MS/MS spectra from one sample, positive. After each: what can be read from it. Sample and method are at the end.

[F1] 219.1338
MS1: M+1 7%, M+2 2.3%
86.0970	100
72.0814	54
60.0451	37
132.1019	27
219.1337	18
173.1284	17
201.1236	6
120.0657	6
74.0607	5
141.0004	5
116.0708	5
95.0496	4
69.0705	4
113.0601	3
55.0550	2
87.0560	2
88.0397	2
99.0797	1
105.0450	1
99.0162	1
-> C9H19N2O4+; most likely C9H18N2O4 as [M+H]+. No structure assigned. Likely class: Carboxylic acids and derivatives. (p = 0.99). Observed at 292 s. Collision energy 35.
Fragment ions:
  60.0451 C2H6NO+
  72.0814 C4H10N+
  74.0607 C3H8NO+
  86.0970 C5H12N+
  116.0708 C5H10NO2+
  120.0657 C4H10NO3+ (C5H9NO lost)
  132.1019 C6H14NO2+ (C3H5NO2 lost)
  173.1284 C8H17N2O2+ (CH2O2 lost)
  201.1236 C9H17N2O3+ (H2O lost)
  219.1337 C9H19N2O4+ (precursor)

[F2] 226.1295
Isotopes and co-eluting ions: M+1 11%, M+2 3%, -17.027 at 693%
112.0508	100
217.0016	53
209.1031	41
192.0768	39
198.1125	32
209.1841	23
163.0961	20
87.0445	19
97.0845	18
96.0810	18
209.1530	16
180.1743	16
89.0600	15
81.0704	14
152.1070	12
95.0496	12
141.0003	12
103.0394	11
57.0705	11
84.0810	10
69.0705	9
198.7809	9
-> The ion is C9H16N5O2+. Another ion of the same compound would help confirm this. (p = 0.97). Observed at 277 s. Collision energy 35.
Fragment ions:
  57.0705 C4H9+
  69.0705 C5H9+
  81.0704 C6H9+
  84.0810 C5H10N+
  87.0445 C4H7O2+
  95.0496 C6H7O+
  96.0810 C6H10N+
  112.0508 C4H6N3O+
  198.1125 C8H14N4O2+•
  209.1031 C9H13N4O2+ (NH3 lost)

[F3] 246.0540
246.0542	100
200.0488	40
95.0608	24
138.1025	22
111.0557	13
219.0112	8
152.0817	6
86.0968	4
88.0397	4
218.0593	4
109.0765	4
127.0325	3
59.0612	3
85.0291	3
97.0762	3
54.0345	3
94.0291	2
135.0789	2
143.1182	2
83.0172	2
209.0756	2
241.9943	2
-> Best ion formula, uncertain: C8H12N3O4S+. (p = 0.51). Observed at 270 s. Collision energy 35.
Fragment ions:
  54.0345 C3H4N+
  59.0612 C2H7N2+
  85.0291 C4H5O2+
  86.0968 C5H12N+
  88.0397 C3H6NO2+
  94.0291 C5H4NO+
  95.0608 C5H7N2+
  97.0762 C5H9N2+
  109.0765 C6H9N2+
  111.0557 C5H7N2O+
  127.0325 C5H7N2S+
  138.1025 C7H12N3+
  152.0817 C7H10N3O+ (CH2O3S lost)
  200.0488 C7H10N3O2S+ (CH2O2 lost)
  218.0593 C7H12N3O3S+ (CO lost)
  246.0542 C8H12N3O4S+ (precursor)

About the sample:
Instrument: Q Exactive
Preparation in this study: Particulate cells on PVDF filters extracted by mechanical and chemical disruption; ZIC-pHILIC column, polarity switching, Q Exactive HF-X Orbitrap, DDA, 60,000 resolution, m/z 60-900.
Material: marine particulate matter on filter
Method: HILIC positive mode DDA
Dose: 90 nM
Time: 48 hours
Setting: Puget Sound seawater, 8 m depth, summer
Treatment: 13C7,15N-labelled homarine
Latitude and longitude as deposited: 48.15 N, 123.01 W
Title: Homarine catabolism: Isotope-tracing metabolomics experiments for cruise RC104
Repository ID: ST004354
